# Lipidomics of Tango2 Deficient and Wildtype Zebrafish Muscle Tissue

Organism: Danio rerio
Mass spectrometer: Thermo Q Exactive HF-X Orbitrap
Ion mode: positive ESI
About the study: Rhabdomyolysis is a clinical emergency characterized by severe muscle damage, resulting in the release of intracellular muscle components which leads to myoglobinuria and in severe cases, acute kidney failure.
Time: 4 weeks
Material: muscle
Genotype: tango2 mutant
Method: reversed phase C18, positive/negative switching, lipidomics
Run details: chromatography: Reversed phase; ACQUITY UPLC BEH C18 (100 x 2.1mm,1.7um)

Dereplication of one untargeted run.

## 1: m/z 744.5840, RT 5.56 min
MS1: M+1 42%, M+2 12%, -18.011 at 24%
strong (>30%): 71.0862 [C5H11+] 89.0602 [C4H9O2+] 133.0862 [C6H13O3+]
medium (5-30%): 57.0707 [C4H9+] 60.9094 69.0705 [C5H9+] 73.0654 [C4H9O+] 85.1020 [C6H13+] 87.0447 [C4H7O2+] 99.1174 [C7H15+] 117.0916 [C6H13O2+] 177.1124 [C8H17O4+] 184.0735 701.2794
weak (<5%): 59.0612 60.9124 65.9979 83.0861 93.0535 97.1017 [C7H13+] 111.1174 [C8H15+] 131.0707 227.2018 389.2224
Which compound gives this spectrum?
C38H82NO12+; most likely C38H78O12 as [M+NH4]+. No structure assigned. Likely class: Organooxygen compounds.
Ranked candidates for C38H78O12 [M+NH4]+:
CCCCCCCCCCCCCCCCOCCOCCOCCOCCOCCOCCOCCOCCOCCOCCOCCO (44%)
something else (56%)

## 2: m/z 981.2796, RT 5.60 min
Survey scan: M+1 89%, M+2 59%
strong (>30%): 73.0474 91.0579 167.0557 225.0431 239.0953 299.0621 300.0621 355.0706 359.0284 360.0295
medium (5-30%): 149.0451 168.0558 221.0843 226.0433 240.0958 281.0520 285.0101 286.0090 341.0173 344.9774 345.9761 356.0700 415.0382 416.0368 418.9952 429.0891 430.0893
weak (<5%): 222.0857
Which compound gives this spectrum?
Unknown.

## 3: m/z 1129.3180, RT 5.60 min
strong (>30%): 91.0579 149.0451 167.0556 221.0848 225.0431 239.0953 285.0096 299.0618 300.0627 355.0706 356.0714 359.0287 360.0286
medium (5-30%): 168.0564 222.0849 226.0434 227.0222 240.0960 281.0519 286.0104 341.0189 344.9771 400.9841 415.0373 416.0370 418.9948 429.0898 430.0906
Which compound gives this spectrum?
No confident match or formula.

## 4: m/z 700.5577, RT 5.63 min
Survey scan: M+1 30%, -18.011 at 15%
strong (>30%): 89.0603 [C4H9O2+] 133.0859 [C6H13O3+]
medium (5-30%): 57.0706 [C4H9+] 60.9115 71.0862 [C5H11+] 73.0655 [C4H9O+] 83.0862 [C6H11+] 85.1019 [C6H13+] 87.0447 [C4H7O2+] 97.1017 [C7H13+] 117.0915 [C6H13O2+] 177.1129 [C8H17O4+] 184.0737
weak (<5%): 105.0705 111.0815 111.1175 131.0699 187.0768 319.7714 385.3288 459.8435 564.0437 629.2397 647.7185
Best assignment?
C36H78NO11+; most likely C36H74O11 as [M+NH4]+. No structure assigned.
Ranked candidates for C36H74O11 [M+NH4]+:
CCCCCCCCCCCCCCCCOCCOCCOCCOCCOCCOCCOCCOCCOCCOCCO (51%)
something else (49%)

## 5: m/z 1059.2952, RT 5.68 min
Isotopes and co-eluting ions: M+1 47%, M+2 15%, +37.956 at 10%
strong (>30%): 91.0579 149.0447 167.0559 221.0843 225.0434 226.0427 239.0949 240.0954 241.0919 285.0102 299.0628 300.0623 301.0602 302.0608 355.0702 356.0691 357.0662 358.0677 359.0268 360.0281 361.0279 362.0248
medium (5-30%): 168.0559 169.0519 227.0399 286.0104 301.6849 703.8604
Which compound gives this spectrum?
Unknown.

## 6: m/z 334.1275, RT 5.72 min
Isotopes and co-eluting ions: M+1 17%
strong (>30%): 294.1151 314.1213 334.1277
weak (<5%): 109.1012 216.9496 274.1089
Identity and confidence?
Unassigned.

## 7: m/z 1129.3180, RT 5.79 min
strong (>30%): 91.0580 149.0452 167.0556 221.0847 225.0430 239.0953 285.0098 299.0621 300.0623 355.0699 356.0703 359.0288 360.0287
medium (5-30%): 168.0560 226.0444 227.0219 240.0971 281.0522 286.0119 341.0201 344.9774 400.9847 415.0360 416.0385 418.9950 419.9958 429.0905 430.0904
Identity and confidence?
Not annotated.

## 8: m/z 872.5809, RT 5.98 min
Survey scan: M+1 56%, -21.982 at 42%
strong (>30%): 184.0736
medium (5-30%): 86.0971 [C5H12N+]
weak (<5%): 89.0601 104.1075 125.0002
What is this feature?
Composition C48H84NNaO9P+; not identified further. This ion alone may not settle the call.

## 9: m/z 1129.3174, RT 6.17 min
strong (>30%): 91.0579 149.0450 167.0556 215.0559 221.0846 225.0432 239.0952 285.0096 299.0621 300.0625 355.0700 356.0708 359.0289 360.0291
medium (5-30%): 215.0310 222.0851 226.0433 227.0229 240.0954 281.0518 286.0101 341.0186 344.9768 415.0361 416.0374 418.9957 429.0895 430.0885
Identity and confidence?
Unassigned.

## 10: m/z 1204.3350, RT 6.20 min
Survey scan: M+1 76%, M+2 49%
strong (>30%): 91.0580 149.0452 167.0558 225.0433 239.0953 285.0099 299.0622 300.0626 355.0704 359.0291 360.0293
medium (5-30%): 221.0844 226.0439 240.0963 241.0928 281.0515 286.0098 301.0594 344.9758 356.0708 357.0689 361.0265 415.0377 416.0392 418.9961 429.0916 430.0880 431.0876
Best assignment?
No confident match or formula.

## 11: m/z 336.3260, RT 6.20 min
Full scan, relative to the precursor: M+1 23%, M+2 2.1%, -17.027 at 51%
strong (>30%): 69.0706 [C5H9+] 81.0705 [C6H9+] 83.0862 [C6H11+] 95.0862 [C7H11+] 97.1017 [C7H13+] 109.1016 [C8H13+] 123.1172 [C9H15+] 301.2891 [C22H37+] 319.2998 [C22H39O+] 336.3264 [precursor]
medium (5-30%): 55.0550 [C4H7+] 57.0707 [C4H9+] 67.0550 [C5H7+] 71.0863 [C5H11+] 97.0652 [C6H9O+] 100.0760 [C5H10NO+] 111.1172 [C8H15+] 114.0919 [C6H12NO+] 121.1015 [C9H13+] 128.1074 [C7H14NO+] 133.1011 [C10H13+] 135.1168 [C10H15+] 137.1326 [C10H17+] 142.1228 [C8H16NO+] 147.1169 [C11H15+] 149.1326 [C11H17+] 163.1483 [C12H19+] 296.1201
Identity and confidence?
C22H42NO+; most likely C22H41NO as [M+H]+. No structure assigned.

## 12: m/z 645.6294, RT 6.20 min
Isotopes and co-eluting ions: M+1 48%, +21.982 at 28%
strong (>30%): 100.1126 [C6H14N+] 381.3843 [C24H49N2O+]
medium (5-30%): 117.1390 [C6H17N2+] 364.3578 [C24H46NO+] 477.2187 533.2831 589.3435 645.6353 [precursor]
weak (<5%): 55.0551 57.0707 69.0707 81.0705 83.0862 89.0604 95.0861 109.1018 215.1485 215.1754 421.1572 534.2827 590.3452
Best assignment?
C42H81N2O2+; most likely C42H80N2O2 as [M+H]+. No structure assigned.
Ranked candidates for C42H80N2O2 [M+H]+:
N-[6-[[(Z)-octadec-9-enoyl]amino]hexyl]octadec-9-enamide, CCCCCCCCC=CCCCCCCCC(=O)NCCCCCCNC(=O)CCCCCCCC=CCCCCCCCC (58%)
something else (42%)

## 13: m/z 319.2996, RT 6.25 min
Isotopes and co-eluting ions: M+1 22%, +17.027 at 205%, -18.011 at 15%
strong (>30%): 67.0549 [C5H7+] 81.0705 [C6H9+] 95.0861 [C7H11+] 109.1017 [C8H13+] 123.1171 [C9H15+] 319.3000 [precursor]
medium (5-30%): 69.0706 [C5H9+] 83.0861 [C6H11+] 93.0704 [C7H9+] 97.1017 [C7H13+] 107.0863 [C8H11+] 121.1015 [C9H13+] 135.1170 [C10H15+] 137.1327 [C10H17+] 149.1328 [C11H17+] 151.1485 [C11H19+] 301.2897 [C22H37+]
weak (<5%): 55.0549 [C4H7+] 57.0708 [C4H9+] 79.0548 [C6H7+] 133.1018 [C10H13+] 147.1172 [C11H15+] 161.1323 [C12H17+] 163.1481 [C12H19+] 165.1639 [C12H21+] 175.1483 [C13H19+] 249.2216 [C17H29O+] 263.2378 [C18H31O+]
What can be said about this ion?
Composition C22H39O+; not identified further. May be an in-source fragment of 11.

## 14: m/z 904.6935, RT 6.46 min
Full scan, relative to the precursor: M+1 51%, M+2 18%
strong (>30%): 89.0603 [C4H9O2+] 133.0861 [C6H13O3+]
medium (5-30%): 71.0862 [C5H11+] 73.0655 [C4H9O+] 85.1018 [C6H13+] 87.0446 [C4H7O2+] 97.1015 [C7H13+] 117.0913 [C6H13O2+] 177.1121 [C8H17O4+] 184.0735 [C9H12O4+•]
weak (<5%): 77.9600 83.0862 86.0967 99.1170 111.1167 [C8H15+] 125.0005 125.1316 131.0706 322.1891 476.3013 591.1544 758.7967
Identity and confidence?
C46H98NO15+; most likely C46H94O15 as [M+NH4]+. No structure assigned.
Ranked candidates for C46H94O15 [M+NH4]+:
CCCCCCCCCCCCCCCCCCOCCOCCOCCOCCOCCOCCOCCOCCOCCOCCOCCOCCOCCOCCO (49%)
something else (51%)

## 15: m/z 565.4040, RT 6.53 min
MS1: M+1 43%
strong (>30%): 133.0650 [C9H9O+] 203.1434 [C14H19O+ from *C=C(C)C=CC1=C(C)C(=O)CCC1(C)C] 565.4059 [precursor]
medium (5-30%): 60.9159 69.0707 [C5H9+] 93.0705 [C7H9+] 95.0862 [C7H11+] 113.0966 [C7H13O+] 119.0861 [C9H11+] 121.1019 [C9H13+] 131.0853 [C10H11+] 137.0967 [C9H13O+ from *C1=C(C)C(=O)CCC1(C)C] 139.1123 [C9H15O+ from *C1=C(C)C(=O)CCC1(C)C] 145.1015 [C11H13+] 147.1170 [C11H15+] 157.1017 [C12H13+] 159.1169 [C12H15+] 171.1169 [C13H15+] 173.1329 [C13H17+] 185.1336 [C14H17+] 187.1489 [C14H19+] 191.1436 [C13H19O+] 197.1337 [C15H17+] 209.1335 [C16H17+] 211.1481 [C16H19+] 215.1434 [C15H19O+] 217.1598 269.1913
What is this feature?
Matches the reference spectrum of Canthaxanthin (Euglenanone). Formula C40H52O2, ion [M+H]+, structure CC(C=CC1=C(C)C(=O)CCC1(C)C)=CC=CC(C)=CC=CC=C(C)C=CC=C(C)C=CC1=C(C)C(=O)CCC1(C)C.

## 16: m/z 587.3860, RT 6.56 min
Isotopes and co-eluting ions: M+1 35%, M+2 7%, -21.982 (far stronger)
strong (>30%): 587.3865 [precursor]
medium (5-30%): 495.3256
weak (<5%): 57.0708 [C4H9+] 69.0706 [C5H9+] 80.0185 83.0861 [C6H11+] 90.9775 95.0866 [C7H11+] 109.1018 [C8H13+] 123.0421 [C5H8NaO2+] 123.0811 [C8H11O+] 123.1175 [C9H15+] 139.9063 206.1804 211.1104 [C13H16NaO+] 215.1482 215.1745 481.3088 [C32H42NaO2+] 529.4701 557.3400 [C38H46NaO2+]
What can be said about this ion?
[M+Na]+ of C40H52O2: Canthaxanthin (Euglenanone), CC(C=CC=C(C)C=CC1=C(C)C(=O)CCC1(C)C)=CC=CC=C(C)C=CC=C(C)C=CC1=C(C)C(=O)CCC1(C)C, or an isomer much like it. This ion alone may not settle the call.

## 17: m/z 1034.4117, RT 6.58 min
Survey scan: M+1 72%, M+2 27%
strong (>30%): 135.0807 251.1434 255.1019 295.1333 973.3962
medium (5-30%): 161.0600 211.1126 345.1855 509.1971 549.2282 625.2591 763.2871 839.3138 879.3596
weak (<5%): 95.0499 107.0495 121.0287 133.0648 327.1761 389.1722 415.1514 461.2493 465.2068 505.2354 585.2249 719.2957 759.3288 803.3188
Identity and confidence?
Unknown.

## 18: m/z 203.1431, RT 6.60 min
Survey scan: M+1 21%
strong (>30%): 133.0650 [C9H9O+] 203.1432 [precursor]
medium (5-30%): 131.0858 [C10H11+] 185.1326 [C14H17+]
weak (<5%): 69.0706 97.0653 119.0859 [C9H11+] 157.1012 161.1330 185.1077
What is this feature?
Composition C14H19O+; not identified further.

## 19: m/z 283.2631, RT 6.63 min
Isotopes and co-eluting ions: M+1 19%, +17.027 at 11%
strong (>30%): 283.2630 [precursor]
weak (<5%): 55.0549 [C4H7+] 57.0706 [C4H9+] 67.0549 [C5H7+] 69.0706 [C5H9+] 71.0862 [C5H11+] 73.0291 [C3H5O2+] 81.0704 [C6H9+] 83.0862 [C6H11+] 85.1017 [C6H13+] 89.0602 93.0703 [C7H9+] 95.0860 [C7H11+] 97.1017 [C7H13+] 107.0859 [C8H11+] 109.1016 [C8H13+] 121.1015 [C9H13+] 123.1170 [C9H15+] 209.1320 213.1276 227.1428
Annotation?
Composition C18H35O2+; not identified further.

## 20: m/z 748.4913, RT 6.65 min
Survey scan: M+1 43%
strong (>30%): 184.0735 [C5H15NO4P+]
medium (5-30%): 86.0970 [C5H12N+]
weak (<5%): 60.0815 89.0601 125.0001
Which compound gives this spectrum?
Level 3: PC 34:7 | C42H70NO8P | [M+H]+.

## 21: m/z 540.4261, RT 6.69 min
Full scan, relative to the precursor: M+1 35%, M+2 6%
strong (>30%): 123.1172 [C9H15+] 283.2635 [C18H35O2+] 340.3213 [C21H42NO2+]
medium (5-30%): 81.0706 [C6H9+] 102.0919 [C5H12NO+] 540.4265 [precursor]
weak (<5%): 57.0703 62.0606 84.0811 95.0860 300.2901 366.3387 [C23H44NO2+]
Which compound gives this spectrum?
Composition C31H58NO6+; not identified further. Likely class: Fatty Acyls.

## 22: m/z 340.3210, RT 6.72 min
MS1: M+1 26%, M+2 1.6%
strong (>30%): 102.0918 [C5H12NO+] 283.2634 [C18H35O2+] 340.3215 [precursor]
medium (5-30%): 73.0475 84.0814 [C5H10N+]
weak (<5%): 57.0700 60.9215 71.0856 91.0581 95.0857 109.1010 284.2675 299.0625
What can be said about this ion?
Composition C21H42NO2+; not identified further. Possibly formed in the source.
